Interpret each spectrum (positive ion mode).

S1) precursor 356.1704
Mz:339.1453, I:71, id:C17H23O7+ loss of NH3
Mz:339.1071, I:37
Mz:338.1238, I:26
Mz:324.1094, I:26
Mz:321.1336, I:100, id:C17H21O6+ loss of H2O + NH3
Mz:321.0969, I:50
Mz:303.1230, I:51, id:C17H19O5+ loss of 2 H2O + NH3
Mz:293.1387, I:37, id:C16H21O5+ loss of CH5NO2
Mz:293.1021, I:29, id:C15H17O6+ loss of C2H9NO
Mz:278.1033, I:27, id:C14H16NO5+ loss of C3H10O2
Mz:275.1280, I:51, id:C16H19O4+ loss of CH7NO3
Mz:261.1124, I:25, id:C15H17O4+ loss of C2H9NO3
Mz:257.1174, I:31, id:C16H17O3+ loss of CH9NO4
Mz:215.1068, I:26, id:C14H15O2+
Interpretation: Ion formula C17H26NO7+; adduct and structure open. Observed at 4.4 min.

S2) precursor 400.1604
Mz:383.1346, I:58, id:C18H23O9+ loss of NH3
Mz:365.1613, I:38
Mz:365.1238, I:100, id:C18H21O8+ loss of H2O + NH3
Mz:351.1072, I:26
Mz:347.1501, I:37
Mz:347.1130, I:59, id:C18H19O7+ loss of 2 H2O + NH3
Mz:337.1291, I:54, id:C17H21O7+ loss of CH5NO2
Mz:319.1183, I:64, id:C17H19O6+ loss of CH7NO3
Mz:305.1028, I:33, id:C16H17O6+ loss of C2H9NO3
Mz:301.1440, I:29
Mz:301.1078, I:32, id:C17H17O5+ loss of CH9NO4
Mz:287.0919, I:26, id:C16H15O5+
Mz:273.1129, I:35, id:C16H17O4+
Mz:259.0967, I:26, id:C15H15O4+
Interpretation: Ion formula C18H26NO9+; adduct and structure open. Observed at 4.1 min.

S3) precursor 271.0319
Mz:271.0322, I:12, id:C9H11N4O2S2+ (precursor)
Mz:253.1334, I:3
Mz:193.0858, I:3
Mz:156.0115, I:100, id:C6H6NO2S+ (*S(=O)(=O)c1ccc(N)cc1)
Mz:110.0604, I:4, id:C6H8NO+
Mz:108.0448, I:36, id:C6H6NO+
Mz:92.0500, I:13, id:C6H6N+ (*c1ccc(N)cc1)
Interpretation: [M+H]+, C9H10N4O2S2, Cc1nnc(NS(=O)(=O)c2ccc(N)cc2)s1, sulfamethizole [level 2]. Compound class: Benzenoids > Benzene and substituted derivatives. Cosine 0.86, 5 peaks. Observed at 4.2 min.

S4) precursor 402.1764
Mz:385.1510, I:36, id:C18H25O9+ loss of NH3
Mz:367.1390, I:100, id:C18H23O8+ loss of H2O + NH3
Mz:367.1011, I:27
Mz:349.1285, I:71, id:C18H21O7+ loss of 2 H2O + NH3
Mz:339.1445, I:42, id:C17H23O7+ loss of CH5NO2
Mz:335.1127, I:39, id:C17H19O7+ loss of CH9NO2
Mz:331.1180, I:27, id:C18H19O6+ loss of H9NO3
Mz:325.1286, I:28, id:C16H21O7+ loss of C2H7NO2
Mz:321.1335, I:63, id:C17H21O6+ loss of CH7NO3
Mz:307.1178, I:41, id:C16H19O6+ loss of C2H9NO3
Mz:303.1232, I:41, id:C17H19O5+ loss of CH9NO4
Mz:289.1075, I:48, id:C16H17O5+
Mz:275.1283, I:31, id:C16H19O4+
Mz:261.1127, I:41, id:C15H17O4+
Interpretation: Likely formula C18H24O9 ([M+NH4]+, ion C18H28NO9+). Observed at 4.4 min.

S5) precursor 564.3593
Mz:547.3342, I:5, id:C24H51O13+ loss of NH3
Mz:177.1123, I:17, id:C8H17O4+ (*CCOCCOCCOCCO)
Mz:133.0861, I:67, id:C6H13O3+ (*CCOCCOCCO)
Mz:131.0704, I:4, id:C6H11O3+
Mz:89.0603, I:100, id:C4H9O2+ (*CCOCCO)
Mz:87.0447, I:12, id:C4H7O2+
Interpretation: Putatively dodecaethylene glycol (C24H50O13, [M+NH4]+): C(COCCOCCOCCOCCOCCOCCOCCOCCOCCOCCO)OCCO. Compound class: Organic oxygen compounds > Organooxygen compounds. Observed at 4.4 min.

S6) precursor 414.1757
Mz:414.1722, I:28
Mz:397.1506, I:56, id:C19H25O9+ loss of NH3
Mz:379.1393, I:100, id:C19H23O8+ loss of H2O + NH3
Mz:379.1006, I:26
Mz:365.1253, I:23, id:C18H21O8+ loss of CH7NO
Mz:361.1285, I:63, id:C19H21O7+ loss of 2 H2O + NH3
Mz:351.1445, I:41, id:C18H23O7+ loss of CH5NO2
Mz:343.1176, I:24, id:C19H19O6+ loss of H9NO3
Mz:333.1338, I:53, id:C18H21O6+ loss of CH7NO3
Mz:319.1183, I:33, id:C17H19O6+ loss of C2H9NO3
Mz:315.1230, I:42, id:C18H19O5+ loss of CH9NO4
Mz:301.1076, I:34, id:C17H17O5+
Mz:287.1283, I:32, id:C17H19O4+
Mz:273.1127, I:33, id:C16H17O4+
Interpretation: Likely formula C19H24O9 ([M+NH4]+, ion C19H28NO9+). Observed at 4.3 min.

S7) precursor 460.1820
Mz:460.1833, I:37, id:C20H30NO11+ (precursor)
Mz:425.1453, I:100, id:C20H25O10+ loss of H2O + NH3
Mz:407.1307, I:89
Mz:397.1526, I:37, id:C19H25O9+ loss of CH5NO2
Mz:393.1176, I:47
Mz:389.1203, I:38
Mz:379.1401, I:84, id:C19H23O8+ loss of CH7NO3
Mz:365.1233, I:52, id:C18H21O8+ loss of C2H9NO3
Mz:361.1284, I:51, id:C19H21O7+ loss of CH9NO4
Mz:347.1127, I:59, id:C18H19O7+
Mz:329.1024, I:38, id:C18H17O6+
Mz:319.1183, I:42, id:C17H19O6+
Mz:301.1078, I:51, id:C17H17O5+
Mz:273.1129, I:37
Interpretation: Likely formula C20H26O11 ([M+NH4]+, ion C20H30NO11+). Observed at 4.2 min.

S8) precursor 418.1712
Mz:401.1418, I:32
Mz:383.1359, I:100, id:C18H23O9+ loss of H2O + NH3
Mz:365.1252, I:79, id:C18H21O8+ loss of 2 H2O + NH3
Mz:355.1407, I:44, id:C17H23O8+ loss of CH5NO2
Mz:351.1099, I:46, id:C17H19O8+ loss of CH9NO2
Mz:347.1138, I:33, id:C18H19O7+ loss of H9NO3
Mz:337.1302, I:71, id:C17H21O7+ loss of CH7NO3
Mz:323.1148, I:58, id:C16H19O7+ loss of C2H9NO3
Mz:319.1194, I:57, id:C17H19O6+ loss of CH9NO4
Mz:305.1039, I:61, id:C16H17O6+
Mz:291.1247, I:40, id:C16H19O5+
Mz:287.0934, I:32, id:C16H15O5+
Mz:277.1088, I:49, id:C15H17O5+
Mz:259.0984, I:37, id:C15H15O4+
Interpretation: Likely formula C18H24O10 ([M+NH4]+, ion C18H28NO10+). Observed at 4.3 min.

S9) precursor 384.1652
Mz:384.1596, I:29
Mz:367.1388, I:88, id:C18H23O8+ loss of NH3
Mz:349.1659, I:28
Mz:349.1294, I:100, id:C18H21O7+ loss of H2O + NH3
Mz:331.1547, I:27
Mz:331.1182, I:55, id:C18H19O6+ loss of 2 H2O + NH3
Mz:321.1340, I:46, id:C17H21O6+ loss of CH5NO2
Mz:303.1234, I:55, id:C17H19O5+ loss of CH7NO3
Mz:289.1077, I:26, id:C16H17O5+ loss of C2H9NO3
Mz:285.1127, I:25, id:C17H17O4+ loss of CH9NO4
Mz:275.1281, I:25, id:C16H19O4+
Mz:257.1178, I:26, id:C16H17O3+
Mz:243.1015, I:30, id:C15H15O3+
Mz:215.1069, I:23, id:C14H15O2+
Interpretation: Likely formula C18H22O8 ([M+NH4]+, ion C18H26NO8+). Observed at 4.2 min.

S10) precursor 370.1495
Mz:370.1504, I:36, id:C17H24NO8+ (precursor)
Mz:353.1612, I:59
Mz:353.1239, I:96, id:C17H21O8+ loss of NH3
Mz:352.1393, I:40, id:C17H22NO7+ loss of H2O
Mz:335.1498, I:92
Mz:335.1128, I:100, id:C17H19O7+ loss of H2O + NH3
Mz:317.1391, I:62
Mz:317.1023, I:45, id:C17H17O6+ loss of 2 H2O + NH3
Mz:307.1185, I:61, id:C16H19O6+ loss of CH5NO2
Mz:289.1437, I:51
Mz:289.1076, I:58, id:C16H17O5+ loss of CH7NO3
Mz:271.1334, I:35
Mz:261.1118, I:35
Mz:243.1021, I:31, id:C15H15O3+
Interpretation: Ion formula C17H24NO8+; adduct and structure open. Observed at 4.3 min.

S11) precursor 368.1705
Mz:368.1707, I:63, id:C18H26NO7+ (precursor)
Mz:351.1458, I:100, id:C18H23O7+ loss of NH3
Mz:351.1069, I:29
Mz:350.1611, I:36, id:C18H24NO6+ loss of H2O
Mz:350.1255, I:36
Mz:336.1093, I:29
Mz:333.1341, I:94, id:C18H21O6+ loss of H2O + NH3
Mz:333.0969, I:26
Mz:315.1234, I:38, id:C18H19O5+ loss of 2 H2O + NH3
Mz:305.1392, I:43, id:C17H21O5+ loss of CH5NO2
Mz:287.1281, I:52, id:C17H19O4+ loss of CH7NO3
Mz:259.1330, I:22, id:C16H19O3+
Mz:241.1225, I:22, id:C16H17O2+
Mz:139.0391, I:34, id:C7H7O3+
Interpretation: Ion formula C18H26NO7+; adduct and structure open. Observed at 4.4 min.

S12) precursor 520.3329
Mz:503.3065, I:9, id:C22H47O12+ loss of NH3
Mz:177.1123, I:15, id:C8H17O4+ (*CCOCCOCCOCCO)
Mz:133.0861, I:64, id:C6H13O3+ (*CCOCCOCCO)
Mz:131.0705, I:3, id:C6H11O3+
Mz:89.0603, I:100, id:C4H9O2+ (*CCOCCO)
Mz:87.0447, I:9, id:C4H7O2+
Interpretation: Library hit: undecaethylene glycol; C22H46O12; [M+NH4]+; OCCOCCOCCOCCOCCOCCOCCOCCOCCOCCOCCO. Compound class: Organic oxygen compounds > Organooxygen compounds. Observed at 4.2 min.

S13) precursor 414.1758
Mz:414.1781, I:35, id:C19H28NO9+ (precursor)
Mz:397.1512, I:52, id:C19H25O9+ loss of NH3
Mz:379.1398, I:100, id:C19H23O8+ loss of H2O + NH3
Mz:379.1009, I:45
Mz:361.1289, I:73, id:C19H21O7+ loss of 2 H2O + NH3
Mz:351.1448, I:37, id:C18H23O7+ loss of CH5NO2
Mz:343.1180, I:28, id:C19H19O6+ loss of H9NO3
Mz:333.1338, I:58, id:C18H21O6+ loss of CH7NO3
Mz:333.0971, I:30, id:C17H17O7+ loss of C2H11NO2
Mz:315.1233, I:48, id:C18H19O5+ loss of CH9NO4
Mz:301.1078, I:29, id:C17H17O5+
Mz:287.1284, I:33, id:C17H19O4+
Mz:273.1128, I:29, id:C16H17O4+
Mz:101.0601, I:57, id:C5H9O2+
Interpretation: Likely formula C19H24O9 ([M+NH4]+, ion C19H28NO9+). Observed at 3.9 min.

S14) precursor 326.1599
Mz:326.1611, I:100, id:C16H24NO6+ (precursor)
Mz:309.1350, I:47, id:C16H21O6+ loss of NH3
Mz:308.1496, I:30, id:C16H22NO5+ loss of H2O
Mz:308.1137, I:38
Mz:294.1345, I:25, id:C15H20NO5+ loss of CH4O
Mz:294.0979, I:32
Mz:291.1233, I:43, id:C16H19O5+ loss of H2O + NH3
Mz:280.1549, I:37, id:C15H22NO4+ loss of CH2O2
Mz:248.1286, I:24, id:C14H18NO3+ loss of C2H6O3
Mz:248.0913, I:20
Mz:234.1124, I:24, id:C13H16NO3+ loss of C3H8O3
Mz:203.1069, I:26, id:C13H15O2+
Mz:175.1119, I:25, id:C12H15O+
Mz:95.0861, I:26, id:C7H11+
Interpretation: Ion formula C16H24NO6+; adduct and structure open. Observed at 4.4 min.

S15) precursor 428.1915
Mz:411.1751, I:47
Mz:393.1555, I:100, id:C20H25O8+ loss of H2O + NH3
Mz:393.1174, I:81
Mz:375.1444, I:82, id:C20H23O7+ loss of 2 H2O + NH3
Mz:365.1235, I:48, id:C18H21O8+ loss of C2H9NO
Mz:357.1338, I:40, id:C20H21O6+ loss of H9NO3
Mz:347.1498, I:64, id:C19H23O6+ loss of CH7NO3
Mz:347.1124, I:66, id:C18H19O7+ loss of C2H11NO2
Mz:333.1342, I:40, id:C18H21O6+ loss of C2H9NO3
Mz:333.0974, I:36, id:C17H17O7+ loss of C3H13NO2
Mz:329.1390, I:53, id:C19H21O5+ loss of CH9NO4
Mz:315.1233, I:41, id:C18H19O5+
Mz:301.1072, I:36, id:C17H17O5+
Mz:287.1283, I:38, id:C17H19O4+
Interpretation: Likely formula C20H26O9 ([M+NH4]+, ion C20H30NO9+). Observed at 4.4 min.

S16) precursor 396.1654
Mz:396.1658, I:58, id:C19H26NO8+ (precursor)
Mz:379.1780, I:25
Mz:379.1410, I:100, id:C19H23O8+ loss of NH3
Mz:378.1551, I:52, id:C19H24NO7+ loss of H2O
Mz:364.1410, I:28, id:C18H22NO7+ loss of CH4O
Mz:361.1663, I:37
Mz:361.1288, I:86, id:C19H21O7+ loss of H2O + NH3
Mz:343.1548, I:27
Mz:343.1180, I:39, id:C19H19O6+ loss of 2 H2O + NH3
Mz:333.1334, I:53, id:C18H21O6+ loss of CH5NO2
Mz:318.1353, I:26, id:C17H20NO5+ loss of C2H6O3
Mz:315.1594, I:24
Mz:315.1229, I:49, id:C18H19O5+ loss of CH7NO3
Mz:287.1284, I:23, id:C17H19O4+
Interpretation: Ion formula C19H26NO8+; adduct and structure open. Observed at 4.4 min.

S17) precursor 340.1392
Mz:340.1408, I:86, id:C16H22NO7+ (precursor)
Mz:323.1553, I:48
Mz:323.1154, I:66
Mz:322.1299, I:100, id:C16H20NO6+ loss of H2O
Mz:309.1445, I:51
Mz:308.1144, I:57, id:C15H18NO6+ loss of CH4O
Mz:305.1402, I:50
Mz:305.1030, I:54, id:C16H17O6+ loss of H2O + NH3
Mz:294.1352, I:34, id:C15H20NO5+ loss of CH2O2
Mz:290.1032, I:35, id:C15H16NO5+ loss of CH6O2
Mz:280.1199, I:31, id:C14H18NO5+ loss of C2H4O2
Mz:276.1246, I:31, id:C15H18NO4+ loss of CH2O2 + H2O
Mz:263.1392, I:65
Mz:262.1087, I:46, id:C14H16NO4+ loss of C2H6O3
Interpretation: Ion formula C16H22NO7+; adduct and structure open. Observed at 3.9 min.

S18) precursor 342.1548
Mz:342.1583, I:37, id:C16H24NO7+ (precursor)
Mz:325.1290, I:85, id:C16H21O7+ loss of NH3
Mz:324.1455, I:26, id:C16H22NO6+ loss of H2O
Mz:310.1293, I:25, id:C15H20NO6+ loss of CH4O
Mz:307.1542, I:29
Mz:307.1180, I:100, id:C16H19O6+ loss of H2O + NH3
Mz:289.1074, I:44, id:C16H17O5+ loss of 2 H2O + NH3
Mz:279.1227, I:54, id:C15H19O5+ loss of CH5NO2
Mz:261.1125, I:57, id:C15H17O4+ loss of CH7NO3
Mz:247.0963, I:30
Mz:233.1175, I:26, id:C14H17O3+
Mz:219.1019, I:25, id:C13H15O3+
Mz:159.0807, I:37, id:C11H11O+
Mz:158.0727, I:30, id:C11H10O+•
Interpretation: Ion formula C16H24NO7+; adduct and structure open. Observed at 4.3 min.

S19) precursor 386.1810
Mz:369.1557, I:53, id:C18H25O8+ loss of NH3
Mz:369.1180, I:40
Mz:351.1447, I:100, id:C18H23O7+ loss of H2O + NH3
Mz:351.1072, I:57
Mz:333.1341, I:67, id:C18H21O6+ loss of 2 H2O + NH3
Mz:333.0972, I:28
Mz:323.1497, I:32, id:C17H23O6+ loss of CH5NO2
Mz:323.1130, I:43, id:C16H19O7+ loss of C2H9NO
Mz:305.1390, I:55, id:C17H21O5+ loss of CH7NO3
Mz:305.1026, I:38, id:C16H17O6+ loss of C2H11NO2
Mz:291.1233, I:30, id:C16H19O5+ loss of C2H9NO3
Mz:287.1284, I:44, id:C17H19O4+ loss of CH9NO4
Mz:273.1129, I:26, id:C16H17O4+
Mz:245.1173, I:27, id:C15H17O3+
Interpretation: Likely formula C18H24O8 ([M+NH4]+, ion C18H28NO8+). Observed at 4.3 min.

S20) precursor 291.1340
Mz:291.1345, I:100, id:C15H19N2O4+ (precursor)
Mz:274.1073, I:11, id:C15H16NO4+ loss of NH3
Mz:273.1242, I:24, id:C15H17N2O3+ loss of H2O
Mz:259.1081, I:11, id:C14H15N2O3+ loss of CH4O
Mz:247.1443, I:4, id:C14H19N2O2+ loss of CO2
Mz:246.1125, I:9, id:C14H16NO3+ loss of CH3NO
Mz:245.1293, I:54, id:C14H17N2O2+ loss of CH2O2
Mz:231.1162, I:8
Mz:228.1021, I:6, id:C14H14NO2+ loss of CH5NO2
Mz:217.1013, I:4
Mz:202.1231, I:4, id:C13H16NO+ loss of C2H3NO3
Mz:200.1073, I:4, id:C13H14NO+ loss of C2H5NO3
Mz:185.0954, I:4
Mz:124.0760, I:23, id:C7H10NO+
Interpretation: Ion formula C15H19N2O4+; adduct and structure open. Observed at 3.9 min.

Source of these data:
Source given for the study: environmental samples
Acquired on: Q Exactive
Preparation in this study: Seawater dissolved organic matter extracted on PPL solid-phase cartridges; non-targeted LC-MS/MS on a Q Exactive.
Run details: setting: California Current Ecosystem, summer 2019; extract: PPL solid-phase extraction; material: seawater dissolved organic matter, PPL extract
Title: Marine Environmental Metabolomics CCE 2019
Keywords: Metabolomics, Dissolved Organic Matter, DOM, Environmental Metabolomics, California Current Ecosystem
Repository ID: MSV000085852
